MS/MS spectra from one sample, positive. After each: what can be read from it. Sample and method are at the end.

add_spectrum(spectrum_id=1, parent_mz=235.1441, precursor_charge="1+", mz=[55.019,55.055,70.066,72.081,83.050,84.081,86.097,98.060,101.060,110.071,130.086,135.092,136.076,138.055,176.070,190.087,218.081,235.144], rel_int=[4,17,13,5,9,36,5,49,33,5,8,49,13,4,16,5,5,100], ion=["C3H3O+ (loss of C10H16N2O)","C4H7+ (loss of C9H12N2O2)","C4H8N+ (loss of C9H11NO2)","C4H10N+ (loss of C9H9NO2)","C5H7O+ (loss of C8H12N2O)","C5H10N+ (loss of C8H9NO2)","C5H12N+ (loss of C8H7NO2)","C5H8NO+ (loss of C8H11NO)","C5H9O2+ (loss of C8H10N2)","","C6H12NO2+ (loss of C7H7N)","C8H11N2+ (loss of C5H8O2)","C8H10NO+ (loss of C5H9NO)","C7H8NO2+ (loss of C6H11N)","C10H10NO2+ (loss of C3H9N)","C11H12NO2+ (loss of C2H7N)","","precursor"])
Call: Tentative composition C13H19N2O2+. This ion alone may not settle the call. Confidence 0.71. Eluted at 0.5 min.

add_spectrum(spectrum_id=2, parent_mz=242.1134, precursor_charge="1+", mz=[70.066,74.061,82.066,84.081,86.097,101.060,121.065,126.091,129.102,130.086,150.091,164.082,178.098,196.110,210.087,214.119,224.088,242.115], rel_int=[18,15,7,55,10,10,8,9,7,12,8,38,8,14,100,28,13,90], ion=["C4H8N+ (loss of C6H8N2O4)","C3H8NO+ (loss of C7H8N2O3)","C5H8N+ (loss of C5H8N2O4)","C5H10N+ (loss of C5H6N2O4)","C5H12N+ (loss of C5H4N2O4)","C5H9O2+ (loss of C5H7N3O2)","C8H9O+ (loss of C2H7N3O3)","C7H12NO+ (loss of C3H4N2O3)","C6H13N2O+ (loss of C4H3NO3)","C6H12NO2+ (loss of C4H4N2O2)","C9H12NO+ (loss of CH4N2O3)","C8H10N3O+ (loss of C2H6O3)","C9H12N3O+ (loss of CH2O2 + H2O)","","C9H12N3O3+ (loss of CH4O)","C9H16N3O3+ (loss of CO)","","precursor"])
Call: Likely formula C10H15N3O4 ([M+H]+, ion C10H16N3O4+). Confidence 0.77. Eluted at 0.5 min.

add_spectrum(spectrum_id=3, parent_mz=191.1180, precursor_charge="1+", mz=[56.050,69.071,70.066,82.066,84.081,86.097,94.066,110.071,120.081,128.071,136.076,146.060,146.097,148.112,150.055,163.086,174.091,191.118], rel_int=[1,1,5,2,15,1,2,2,1,1,1,4,9,2,1,6,2,100], ion=["C3H6N+ (loss of C8H9NO)","C5H9+ (loss of C6H6N2O)","C4H8N+ (loss of C7H7NO)","C5H8N+ (loss of C6H7NO)","C5H10N+ (loss of C6H5NO)","C5H12N+ (loss of C6H3NO)","C6H8N+ (loss of C5H7NO)","","C8H10N+ (loss of C3H5NO)","","C8H10NO+ (loss of C3H5N)","C9H8NO+ (loss of C2H7N)","C10H12N+ (loss of CH3NO)","C10H14N+ (loss of HNCO)","","C9H11N2O+ (loss of C2H4)","C11H12NO+ (loss of NH3)","precursor"])
Call: Ion formula C11H15N2O+; adduct and structure open. Confidence 0.91. Eluted at 0.5 min.

add_spectrum(spectrum_id=4, parent_mz=366.1659, precursor_charge="1+", mz=[70.066,84.045,84.081,110.071,114.055,128.071,134.096,136.062,142.050,144.081,170.045,188.071,229.098,233.119,301.945,303.133,320.160,366.164], rel_int=[6,16,26,7,27,5,10,15,100,9,19,7,6,5,4,11,13,26], ion=["C4H8N+","C4H6NO+","C5H10N+","C5H8N3+","C5H8NO2+","C6H10NO2+","C9H12N+","","C6H8NO3+","C10H10N+","C7H8NO4+ (loss of C10H16N2O2)","C11H10NO2+ (loss of C6H14N2O4)","C13H13N2O2+ (loss of C4H11NO4)","","","","C16H22N3O4+ (loss of CH2O2)","precursor"])
Call: Level 4: C17H23N3O6 | [M+H]+. Eluted at 1.0 min.

add_spectrum(spectrum_id=5, parent_mz=336.1555, precursor_charge="1+", mz=[70.066,84.082,115.038,123.079,229.097,230.081,246.123,258.123,259.127,272.140,275.101,276.105,276.134,277.136,282.123,300.135,318.144,336.156], rel_int=[8,26,5,20,6,7,19,55,7,9,9,6,100,6,7,29,30,30], ion=["C4H8N+","C5H10N+","","C6H9N3+•","C13H13N2O2+ (loss of C3H9NO3)","C13H12NO3+ (loss of C3H10N2O2)","C13H16N3O2+ (loss of C3H6O3)","","","C15H18N3O2+ (loss of CH2O2 + H2O)","","","C14H18N3O3+ (loss of C2H4O2)","","","C16H18N3O3+ (loss of 2 H2O)","C16H20N3O4+ (loss of H2O)","precursor"])
Call: Likely formula C16H21N3O5 ([M+H]+, ion C16H22N3O5+). Confidence 0.91. Eluted at 1.1 min.

add_spectrum(spectrum_id=6, parent_mz=374.1707, precursor_charge="1+", mz=[70.066,72.081,84.081,86.097,101.059,102.056,116.071,121.065,129.103,130.086,167.028,194.117,203.889,242.102,274.118,275.122,316.951,374.171], rel_int=[22,22,51,23,7,7,13,6,7,12,5,7,5,9,100,11,5,61], ion=["C4H8N+","C4H10N+","C5H10N+","C5H12N+","C5H9O2+","C4H8NO2+","C5H10NO2+","C8H9O+","C6H13N2O+","C6H12NO2+","","C11H16NO2+ (loss of C8H8N2O3)","","C11H16NO5+ (loss of C8H8N2)","C14H16N3O3+ (loss of C5H8O2)","","","precursor"])
Call: Formula C19H23N3O5 ([M+H]+), rings plus double bonds: 10. No structure assigned. Eluted at 2.2 min.

add_spectrum(spectrum_id=7, parent_mz=373.2447, precursor_charge="1+", mz=[70.066,72.081,84.081,86.097,116.071,129.102,130.065,130.086,132.102,143.118,157.133,185.128,189.123,197.128,215.139,242.149,243.134,312.191], rel_int=[6,5,13,100,4,5,2,3,10,9,83,24,19,3,5,6,7,6], ion=["C4H8N+","C4H10N+","C5H10N+","C5H12N+","C5H10NO2+","C6H13N2O+","","","C6H14NO2+","C7H15N2O+","C8H17N2O+","C9H17N2O2+ (loss of C8H16N2O3)","C8H17N2O3+ (loss of C9H16N2O2)","","C10H19N2O3+ (loss of C7H14N2O2)","C11H20N3O3+ (loss of C6H13NO2)","C11H19N2O4+ (loss of C6H14N2O)","C15H26N3O4+ (loss of C2H7NO)"])
Call: Likely formula C17H32N4O5 ([M+H]+, ion C17H33N4O5+). Confidence 0.98. Eluted at 2.8 min.

add_spectrum(spectrum_id=8, parent_mz=304.1209, precursor_charge="1+", mz=[70.066,84.081,85.011,93.070,100.022,127.058,146.027,151.057,158.027,180.101,182.118,199.079,216.032,226.090,240.105,258.114,286.110,304.121], rel_int=[14,32,29,39,15,26,82,17,34,13,16,24,16,35,17,16,60,100], ion=["C4H8N+","C5H10N+","C4H5S+","C7H9+","C4H6NS+","C7H11S+ (loss of C6H11NO5)","C5H8NO2S+ (loss of C8H14O3)","C9H11S+ (loss of C4H11NO5)","C6H8NO2S+ (loss of C7H14O3)","C10H14NO2+ (loss of C3H8O3S)","C10H16NO2+ (loss of C3H6O3S)","C10H15O2S+ (loss of C3H7NO3)","C8H10NO4S+ (loss of C5H12O)","C11H16NO2S+ (loss of C2H6O3)","C12H18NO2S+ (loss of CH2O2 + H2O)","","C13H20NO4S+ (loss of H2O)","precursor"])
Call: Likely formula C13H21NO5S ([M+H]+, ion C13H22NO5S+). Confidence 0.81. Eluted at 2.8 min.

add_spectrum(spectrum_id=9, parent_mz=639.3232, precursor_charge="1+", mz=[70.066,72.081,74.061,84.082,86.097,116.071,117.055,120.081,132.065,182.082,187.143,218.103,236.112,253.156,263.139,331.183,349.197,377.191], rel_int=[10,4,24,4,17,33,7,18,12,5,5,6,100,4,26,4,32,28], ion=["C4H8N+","C4H10N+","C3H8NO+","C5H10N+","C5H12N+","C5H10NO2+","C5H9O3+","C8H10N+","C5H10NO3+","C9H12NO3+","C9H19N2O2+","C9H16NO5+","C9H18NO6+","","C14H19N2O3+","","C15H29N2O7+","C16H29N2O8+"])
Call: Likely formula C30H46N4O11 ([M+H]+, ion C30H47N4O11+). Class: Carboxylic acids and derivatives. Confidence 0.90. Eluted at 3.0 min.
Candidates for C30H46N4O11 [M+H]+, with the chance of each: 12% CCC(C)C(NC(=O)C(NCC(=O)C(O)C(O)C(O)CO)C(C)O)C(=O)NC(Cc1ccccc1)C(=O)N1CCCC1C(=O)O (in silico) | 8% CC(C)CC(NC(=O)C(NCC(=O)C(O)C(O)C(O)CO)C(C)O)C(=O)NC(Cc1ccccc1)C(=O)N1CCCC1C(=O)O (in silico) | 80% something else

add_spectrum(spectrum_id=10, parent_mz=336.2530, precursor_charge="1+", mz=[55.055,70.066,72.081,84.081,86.097,101.060,137.095,153.092,177.139,194.100,218.154,236.163,260.180,271.169,272.127,273.131,313.157,336.253], rel_int=[16,15,9,28,15,17,8,9,21,9,27,13,9,18,10,16,8,100], ion=["C4H7+","C4H8N+","C4H10N+","C5H10N+","C5H12N+","C5H9O2+","","C9H13O2+ (loss of C11H21NO)","","","C14H20NO+ (loss of C6H14O2)","","","","","","","precursor"])
Call: Ion formula C20H34NO3+; adduct and structure open. Confidence 0.94. Eluted at 3.3 min.

add_spectrum(spectrum_id=11, parent_mz=218.2113, precursor_charge="1+", mz=[57.070,70.066,81.071,84.081,88.076,102.092,106.086,112.075,142.086,175.075,184.110,185.035,186.039,187.031,194.042,200.201,218.211], rel_int=[2,4,1,3,10,4,7,1,3,2,1,4,3,2,3,8,100], ion=["C4H9+ (loss of C8H19NO2)","","C6H9+ (loss of C6H19NO2)","","","","","","","","","","","","","C12H26NO+ (loss of H2O)","precursor"])
Call: Ion formula C12H28NO2+; adduct and structure open. Confidence 1.00. Eluted at 3.4 min.

add_spectrum(spectrum_id=12, parent_mz=162.0756, precursor_charge="1+", mz=[60.045,69.034,70.066,72.045,80.050,84.045,84.960,85.029,96.045,97.029,98.061,105.070,114.055,126.055,127.039,139.982,144.066,162.076], rel_int=[8,7,5,100,8,14,6,11,52,7,16,6,4,19,4,7,23,37], ion=["C2H6NO+ (loss of C4H6O3)","C4H5O+ (loss of C2H7NO3)","C4H8N+ (loss of C2H4O4)","C3H6NO+ (loss of C3H6O3)","C5H6N+ (loss of CH6O4)","C4H6NO+ (loss of C2H6O3)","","C4H5O2+ (loss of C2H7NO2)","C5H6NO+ (loss of CH6O3)","C5H5O2+ (loss of CH7NO2)","C5H8NO+ (loss of CH2O2 + H2O)","","C5H8NO2+ (loss of CH4O2)","C6H8NO2+ (loss of 2 H2O)","C6H7O3+ (loss of H2O + NH3)","","C6H10NO3+ (loss of H2O)","precursor"])
Call: Ion formula C6H12NO4+; adduct and structure open. Class: Organooxygen compounds. Confidence 0.99. Eluted at 3.5 min.

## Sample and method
Organism or sample type: Rattus norvegicus
MS platform: Q Exactive
Preparation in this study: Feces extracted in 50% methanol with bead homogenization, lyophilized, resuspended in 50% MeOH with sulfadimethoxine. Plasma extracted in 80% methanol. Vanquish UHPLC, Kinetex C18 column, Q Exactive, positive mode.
Strain: Sprague Dawley
Time: time point 1
Material: feces
Extract: methanol-water methanol-water (1:1)
Latitude and longitude as deposited: 42.06 N, 87.67 W
Method: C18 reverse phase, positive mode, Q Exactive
Treatment: prebiotic diet (GOS and polydextrose)
Title: ONR Primary - Stool and Plasma
Tags: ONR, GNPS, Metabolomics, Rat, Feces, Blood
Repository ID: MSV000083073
